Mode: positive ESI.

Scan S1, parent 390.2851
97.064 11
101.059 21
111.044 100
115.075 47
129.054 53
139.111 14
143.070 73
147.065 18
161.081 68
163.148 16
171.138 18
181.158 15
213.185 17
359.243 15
The ion is C20H40NO6+. Eluted at 10.7 min.
Assigned peaks: 97.064 C6H9O+; 101.059 C5H9O2+; 111.044 C6H7O2+; 115.075 C6H11O2+; 129.054 C6H9O3+; 139.111 C9H15O+; 143.070 C7H11O3+; 147.065 C6H11O4+; 161.081 C7H13O4+; 163.148 C12H19+; 171.138 C10H19O2+; 181.158 C12H21O+; 213.185 C13H25O2+; 359.243 C19H35O6+

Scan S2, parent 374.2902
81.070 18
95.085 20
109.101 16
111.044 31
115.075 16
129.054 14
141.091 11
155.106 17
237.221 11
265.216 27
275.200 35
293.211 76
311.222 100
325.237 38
Likely formula C20H36O5 ([M+NH4]+, ion C20H40NO5+). Eluted at 10.7 min.
Assigned peaks: 81.070 C6H9+; 95.085 C7H11+; 109.101 C8H13+; 111.044 C6H7O2+; 115.075 C6H11O2+; 129.054 C6H9O3+; 141.091 C8H13O2+; 155.106 C9H15O2+; 237.221 C16H29O+; 265.216 C17H29O2+; 275.200 C18H27O2+; 293.211 C18H29O3+; 311.222 C18H31O4+; 325.237 C19H33O4+

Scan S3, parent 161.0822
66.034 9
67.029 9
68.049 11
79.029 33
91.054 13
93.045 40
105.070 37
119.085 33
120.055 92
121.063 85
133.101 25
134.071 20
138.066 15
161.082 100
The ion is C8H9N4+. Eluted at 10.7 min.
Assigned peaks: 66.034 C4H4N+; 67.029 C3H3N2+; 68.049 C4H6N+; 79.029 C4H3N2+; 93.045 C5H5N2+; 120.055 C6H6N3+; 121.063 C6H7N3+•; 134.071 C7H8N3+; 161.082 C8H9N4+ (precursor)

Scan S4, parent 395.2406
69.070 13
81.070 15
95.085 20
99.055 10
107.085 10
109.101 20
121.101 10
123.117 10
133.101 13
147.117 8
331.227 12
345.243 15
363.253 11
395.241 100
The ion is C20H36NaO6+. This ion alone may not settle the call. Eluted at 10.7 min.
Assigned peaks: 69.070 C5H9+; 81.070 C6H9+; 95.085 C7H11+; 107.085 C8H11+; 109.101 C8H13+; 121.101 C9H13+; 123.117 C9H15+; 133.101 C10H13+; 147.117 C11H15+; 395.241 C20H36NaO6+ (precursor)

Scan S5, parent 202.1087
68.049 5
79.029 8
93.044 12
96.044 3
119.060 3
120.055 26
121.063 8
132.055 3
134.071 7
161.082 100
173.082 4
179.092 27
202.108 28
The ion is C10H12N5+. Eluted at 10.8 min.
Assigned peaks: 68.049 C4H6N+; 79.029 C4H3N2+; 93.044 C5H5N2+; 120.055 C6H6N3+; 134.071 C7H8N3+; 161.082 C8H9N4+; 202.108 C10H12N5+ (precursor)

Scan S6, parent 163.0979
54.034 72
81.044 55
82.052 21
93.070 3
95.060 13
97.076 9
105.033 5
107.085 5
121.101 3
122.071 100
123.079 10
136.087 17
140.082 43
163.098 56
The ion is C8H11N4+. Eluted at 10.8 min.
Assigned peaks: 54.034 C3H4N+; 81.044 C4H5N2+; 95.060 C5H7N2+; 97.076 C5H9N2+; 122.071 C6H8N3+; 136.087 C7H10N3+; 163.098 C8H11N4+ (precursor)

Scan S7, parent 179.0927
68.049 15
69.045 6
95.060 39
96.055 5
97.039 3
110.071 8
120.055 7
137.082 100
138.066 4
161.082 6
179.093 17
The ion is C8H11N4O+. Eluted at 10.8 min.
Assigned peaks: 68.049 C4H6N+; 69.045 C3H5N2+; 95.060 C5H7N2+; 96.055 C4H6N3+; 110.071 C5H8N3+; 120.055 C6H6N3+; 137.082 C6H9N4+; 161.082 C8H9N4+; 179.093 C8H11N4O+ (precursor)

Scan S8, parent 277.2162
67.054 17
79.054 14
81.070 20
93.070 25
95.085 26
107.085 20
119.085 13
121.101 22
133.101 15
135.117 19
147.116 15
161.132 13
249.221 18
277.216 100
The ion is C18H29O2+. Eluted at 10.8 min.
Assigned peaks: 67.054 C5H7+; 79.054 C6H7+; 81.070 C6H9+; 93.070 C7H9+; 95.085 C7H11+; 107.085 C8H11+; 119.085 C9H11+; 121.101 C9H13+; 133.101 C10H13+; 135.117 C10H15+; 147.116 C11H15+; 161.132 C12H17+; 249.221 C17H29O+; 277.216 C18H29O2+ (precursor)

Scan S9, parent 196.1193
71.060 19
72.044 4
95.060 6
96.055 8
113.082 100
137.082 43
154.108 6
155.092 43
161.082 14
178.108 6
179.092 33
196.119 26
The ion is C8H14N5O+. Eluted at 10.8 min.
Assigned peaks: 71.060 C3H7N2+; 72.044 C3H6NO+; 95.060 C5H7N2+; 96.055 C4H6N3+; 113.082 C4H9N4+; 137.082 C6H9N4+; 154.108 C6H12N5+; 155.092 C6H11N4O+; 161.082 C8H9N4+; 178.108 C8H12N5+; 179.092 C8H11N4O+; 196.119 C8H14N5O+ (precursor)

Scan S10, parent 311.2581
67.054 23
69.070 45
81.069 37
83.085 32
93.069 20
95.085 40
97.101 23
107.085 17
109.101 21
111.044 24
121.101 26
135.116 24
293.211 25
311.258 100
The ion is C19H35O3+. Likely class: Glycerolipids. Eluted at 10.8 min.
Assigned peaks: 67.054 C5H7+; 69.070 C5H9+; 81.069 C6H9+; 83.085 C6H11+; 93.069 C7H9+; 95.085 C7H11+; 97.101 C7H13+; 107.085 C8H11+; 109.101 C8H13+; 111.044 C6H7O2+; 121.101 C9H13+; 135.116 C10H15+; 311.258 C19H35O3+ (precursor)

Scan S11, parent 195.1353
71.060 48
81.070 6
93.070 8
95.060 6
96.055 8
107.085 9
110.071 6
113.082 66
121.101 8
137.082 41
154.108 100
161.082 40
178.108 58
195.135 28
The ion is C8H15N6+. Eluted at 10.8 min.
Assigned peaks: 71.060 C3H7N2+; 95.060 C5H7N2+; 96.055 C4H6N3+; 110.071 C5H8N3+; 113.082 C4H9N4+; 137.082 C6H9N4+; 154.108 C6H12N5+; 178.108 C8H12N5+; 195.135 C8H15N6+ (precursor)

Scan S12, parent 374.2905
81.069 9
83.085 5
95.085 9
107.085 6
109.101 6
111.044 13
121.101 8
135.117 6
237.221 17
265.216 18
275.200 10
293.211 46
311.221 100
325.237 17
The ion is C20H40NO5+. Eluted at 10.8 min.
Assigned peaks: 81.069 C6H9+; 83.085 C6H11+; 95.085 C7H11+; 107.085 C8H11+; 109.101 C8H13+; 111.044 C6H7O2+; 121.101 C9H13+; 135.117 C10H15+; 237.221 C16H29O+; 265.216 C17H29O2+; 275.200 C18H27O2+; 293.211 C18H29O3+; 311.221 C18H31O4+; 325.237 C19H33O4+

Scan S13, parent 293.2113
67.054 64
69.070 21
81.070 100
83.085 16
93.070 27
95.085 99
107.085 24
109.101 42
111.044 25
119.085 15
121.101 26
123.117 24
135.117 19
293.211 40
The ion is C18H29O3+. Likely class: Fatty Acyls. May be an in-source fragment. Eluted at 10.8 min.
Assigned peaks: 67.054 C5H7+; 69.070 C5H9+; 81.070 C6H9+; 83.085 C6H11+; 93.070 C7H9+; 95.085 C7H11+; 107.085 C8H11+; 109.101 C8H13+; 111.044 C6H7O2+; 119.085 C9H11+; 121.101 C9H13+; 123.117 C9H15+; 135.117 C10H15+; 293.211 C18H29O3+ (precursor)

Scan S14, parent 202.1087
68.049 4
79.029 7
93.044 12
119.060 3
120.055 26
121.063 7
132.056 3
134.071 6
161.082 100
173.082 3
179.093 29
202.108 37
The ion is C10H12N5+. Eluted at 10.9 min.
Assigned peaks: 68.049 C4H6N+; 79.029 C4H3N2+; 93.044 C5H5N2+; 120.055 C6H6N3+; 134.071 C7H8N3+; 161.082 C8H9N4+; 202.108 C10H12N5+ (precursor)

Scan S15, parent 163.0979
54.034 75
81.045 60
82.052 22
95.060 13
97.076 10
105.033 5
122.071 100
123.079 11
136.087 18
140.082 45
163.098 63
The ion is C8H11N4+. Eluted at 10.9 min.
Assigned peaks: 54.034 C3H4N+; 81.045 C4H5N2+; 95.060 C5H7N2+; 97.076 C5H9N2+; 122.071 C6H8N3+; 123.079 C6H9N3+•; 136.087 C7H10N3+; 163.098 C8H11N4+ (precursor)

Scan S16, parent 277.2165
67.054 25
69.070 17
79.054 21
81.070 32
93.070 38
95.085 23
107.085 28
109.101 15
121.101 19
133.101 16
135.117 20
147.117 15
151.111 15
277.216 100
The ion is C18H29O2+. May be an in-source fragment. Eluted at 10.9 min.
Assigned peaks: 67.054 C5H7+; 69.070 C5H9+; 79.054 C6H7+; 81.070 C6H9+; 93.070 C7H9+; 95.085 C7H11+; 107.085 C8H11+; 109.101 C8H13+; 121.101 C9H13+; 133.101 C10H13+; 135.117 C10H15+; 147.117 C11H15+; 151.111 C10H15O+; 277.216 C18H29O2+ (precursor)

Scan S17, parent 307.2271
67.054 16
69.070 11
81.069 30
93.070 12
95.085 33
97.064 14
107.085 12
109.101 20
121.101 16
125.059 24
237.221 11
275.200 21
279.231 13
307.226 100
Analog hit: FA 18:2;O | [M+H-H2O]+ | delta +27.9949 | +CO. Ion formula C19H31O3+. Treat the relationship as a lead only. Eluted at 10.9 min.
Assigned peaks: 67.054 C5H7+; 69.070 C5H9+; 81.069 C6H9+; 93.070 C7H9+; 95.085 C7H11+; 97.064 C6H9O+; 107.085 C8H11+; 109.101 C8H13+; 121.101 C9H13+; 125.059 C7H9O2+; 279.231 C18H31O2+; 307.226 C19H31O3+ (precursor)

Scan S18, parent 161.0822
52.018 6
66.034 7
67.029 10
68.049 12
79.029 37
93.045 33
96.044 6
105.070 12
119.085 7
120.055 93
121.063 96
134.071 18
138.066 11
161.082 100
The ion is C8H9N4+. Eluted at 11.0 min.
Assigned peaks: 52.018 C3H2N+; 66.034 C4H4N+; 67.029 C3H3N2+; 68.049 C4H6N+; 79.029 C4H3N2+; 93.045 C5H5N2+; 120.055 C6H6N3+; 121.063 C6H7N3+•; 134.071 C7H8N3+; 161.082 C8H9N4+ (precursor)

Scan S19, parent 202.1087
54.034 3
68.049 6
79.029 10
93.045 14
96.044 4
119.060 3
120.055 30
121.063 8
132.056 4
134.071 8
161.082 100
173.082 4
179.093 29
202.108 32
The ion is C10H12N5+. Eluted at 11.0 min.
Assigned peaks: 68.049 C4H6N+; 79.029 C4H3N2+; 93.045 C5H5N2+; 120.055 C6H6N3+; 134.071 C7H8N3+; 161.082 C8H9N4+; 202.108 C10H12N5+ (precursor)

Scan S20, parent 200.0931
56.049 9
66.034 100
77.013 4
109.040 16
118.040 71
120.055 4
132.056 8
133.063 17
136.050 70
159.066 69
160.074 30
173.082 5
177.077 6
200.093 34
The ion is C10H10N5+. Eluted at 11.0 min.
Assigned peaks: 56.049 C3H6N+; 66.034 C4H4N+; 118.040 C6H4N3+; 132.056 C7H6N3+; 133.063 C7H7N3+•; 159.066 C8H7N4+; 160.074 C8H8N4+•; 173.082 C9H9N4+; 200.093 C10H10N5+ (precursor)

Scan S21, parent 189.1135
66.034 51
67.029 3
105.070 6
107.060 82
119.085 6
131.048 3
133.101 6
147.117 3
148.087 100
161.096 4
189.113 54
The ion is C10H13N4+. Eluted at 11.0 min.
Assigned peaks: 66.034 C4H4N+; 105.070 C8H9+; 107.060 C6H7N2+; 148.087 C8H10N3+; 189.113 C10H13N4+ (precursor)

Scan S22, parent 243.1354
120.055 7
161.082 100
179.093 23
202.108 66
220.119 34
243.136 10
The ion is C12H15N6+. This ion alone may not settle the call. Eluted at 11.0 min.
Assigned peaks: 120.055 C6H6N3+; 161.082 C8H9N4+; 202.108 C10H12N5+; 243.136 C12H15N6+ (precursor)

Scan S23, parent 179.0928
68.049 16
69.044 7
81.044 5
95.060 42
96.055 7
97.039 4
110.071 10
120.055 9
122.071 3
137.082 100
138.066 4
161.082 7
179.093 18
The ion is C8H11N4O+. Eluted at 11.0 min.
Assigned peaks: 68.049 C4H6N+; 69.044 C3H5N2+; 81.044 C4H5N2+; 95.060 C5H7N2+; 96.055 C4H6N3+; 110.071 C5H8N3+; 120.055 C6H6N3+; 137.082 C6H9N4+; 138.066 C6H8N3O+; 161.082 C8H9N4+; 179.093 C8H11N4O+ (precursor)

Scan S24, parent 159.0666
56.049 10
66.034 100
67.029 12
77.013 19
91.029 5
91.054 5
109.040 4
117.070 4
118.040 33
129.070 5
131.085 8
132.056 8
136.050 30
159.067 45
The ion is C8H7N4+. Eluted at 11.0 min.
Assigned peaks: 66.034 C4H4N+; 67.029 C3H3N2+; 77.013 C4HN2+; 91.029 C5H3N2+; 118.040 C6H4N3+; 132.056 C7H6N3+; 159.067 C8H7N4+ (precursor)

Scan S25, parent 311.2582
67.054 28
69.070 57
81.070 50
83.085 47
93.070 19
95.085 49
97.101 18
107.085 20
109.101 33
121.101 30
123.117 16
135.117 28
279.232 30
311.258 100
The ion is C19H35O3+. Likely class: Glycerolipids. Eluted at 11.0 min.
Assigned peaks: 67.054 C5H7+; 69.070 C5H9+; 81.070 C6H9+; 83.085 C6H11+; 93.070 C7H9+; 95.085 C7H11+; 97.101 C7H13+; 107.085 C8H11+; 109.101 C8H13+; 121.101 C9H13+; 123.117 C9H15+; 135.117 C10H15+; 279.232 C18H31O2+; 311.258 C19H35O3+ (precursor)

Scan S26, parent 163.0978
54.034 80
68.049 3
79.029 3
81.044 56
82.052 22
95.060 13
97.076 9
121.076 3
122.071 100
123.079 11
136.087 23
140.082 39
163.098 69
The ion is C8H11N4+. Eluted at 11.0 min.
Assigned peaks: 54.034 C3H4N+; 81.044 C4H5N2+; 95.060 C5H7N2+; 97.076 C5H9N2+; 122.071 C6H8N3+; 123.079 C6H9N3+•; 136.087 C7H10N3+; 163.098 C8H11N4+ (precursor)

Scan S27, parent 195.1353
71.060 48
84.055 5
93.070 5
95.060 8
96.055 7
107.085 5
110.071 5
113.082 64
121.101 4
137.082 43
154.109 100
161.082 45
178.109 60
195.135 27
The ion is C8H15N6+. Eluted at 11.1 min.
Assigned peaks: 71.060 C3H7N2+; 84.055 C3H6N3+; 95.060 C5H7N2+; 96.055 C4H6N3+; 110.071 C5H8N3+; 113.082 C4H9N4+; 137.082 C6H9N4+; 154.109 C6H12N5+; 178.109 C8H12N5+; 195.135 C8H15N6+ (precursor)

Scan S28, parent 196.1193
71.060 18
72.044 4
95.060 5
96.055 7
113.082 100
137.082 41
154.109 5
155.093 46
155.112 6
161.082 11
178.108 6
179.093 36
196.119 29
The ion is C8H14N5O+. Eluted at 11.1 min.
Assigned peaks: 71.060 C3H7N2+; 72.044 C3H6NO+; 95.060 C5H7N2+; 96.055 C4H6N3+; 113.082 C4H9N4+; 137.082 C6H9N4+; 154.109 C6H12N5+; 155.093 C6H11N4O+; 161.082 C8H9N4+; 178.108 C8H12N5+; 179.093 C8H11N4O+; 196.119 C8H14N5O+ (precursor)

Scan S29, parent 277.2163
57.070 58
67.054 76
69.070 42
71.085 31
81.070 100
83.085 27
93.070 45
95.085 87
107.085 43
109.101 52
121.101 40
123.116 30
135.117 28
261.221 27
The ion is C18H29O2+. Likely class: Fatty Acyls. Eluted at 11.1 min.
Assigned peaks: 57.070 C4H9+; 67.054 C5H7+; 69.070 C5H9+; 71.085 C5H11+; 81.070 C6H9+; 83.085 C6H11+; 93.070 C7H9+; 95.085 C7H11+; 107.085 C8H11+; 109.101 C8H13+; 121.101 C9H13+; 123.116 C9H15+; 135.117 C10H15+

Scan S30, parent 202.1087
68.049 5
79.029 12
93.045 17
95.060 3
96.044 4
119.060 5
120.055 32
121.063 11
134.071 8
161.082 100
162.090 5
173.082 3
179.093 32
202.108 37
The ion is C10H12N5+. Eluted at 11.1 min.
Assigned peaks: 68.049 C4H6N+; 79.029 C4H3N2+; 93.045 C5H5N2+; 119.060 C7H7N2+; 120.055 C6H6N3+; 121.063 C6H7N3+•; 134.071 C7H8N3+; 161.082 C8H9N4+; 202.108 C10H12N5+ (precursor)

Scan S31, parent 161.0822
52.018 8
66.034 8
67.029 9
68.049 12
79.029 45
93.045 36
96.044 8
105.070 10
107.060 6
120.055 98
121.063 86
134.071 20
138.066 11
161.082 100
The ion is C8H9N4+. Eluted at 11.1 min.
Assigned peaks: 52.018 C3H2N+; 66.034 C4H4N+; 67.029 C3H3N2+; 68.049 C4H6N+; 79.029 C4H3N2+; 93.045 C5H5N2+; 107.060 C6H7N2+; 120.055 C6H6N3+; 121.063 C6H7N3+•; 134.071 C7H8N3+; 161.082 C8H9N4+ (precursor)

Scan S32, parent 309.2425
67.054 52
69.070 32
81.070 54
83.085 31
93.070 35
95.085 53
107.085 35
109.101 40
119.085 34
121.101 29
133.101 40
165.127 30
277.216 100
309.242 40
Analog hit: FA 18:3;O | [M+H]+ | delta +14.0157 | +CH2. So [M+H]+ of C19H32O3. Reads as one more CH2 (methylated form or homolog). Treat the relationship as a lead only. Eluted at 11.1 min.
Assigned peaks: 67.054 C5H7+; 69.070 C5H9+; 81.070 C6H9+; 83.085 C6H11+; 93.070 C7H9+; 95.085 C7H11+; 107.085 C8H11+; 109.101 C8H13+; 119.085 C9H11+; 121.101 C9H13+; 133.101 C10H13+; 165.127 C11H17O+; 277.216 C18H29O2+; 309.242 C19H33O3+ (precursor)

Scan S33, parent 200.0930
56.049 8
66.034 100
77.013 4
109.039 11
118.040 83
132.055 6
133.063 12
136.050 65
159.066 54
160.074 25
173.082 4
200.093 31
The ion is C10H10N5+. Eluted at 11.1 min.
Assigned peaks: 56.049 C3H6N+; 66.034 C4H4N+; 118.040 C6H4N3+; 132.055 C7H6N3+; 133.063 C7H7N3+•; 159.066 C8H7N4+; 160.074 C8H8N4+•; 200.093 C10H10N5+ (precursor)

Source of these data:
Instrument: Orbitrap Fusion Lumos
Sample metadata: material: algal extract mixed with marine dissolved organic matter; method: positive mode, MS2, Orbitrap Fusion Lumos
Project: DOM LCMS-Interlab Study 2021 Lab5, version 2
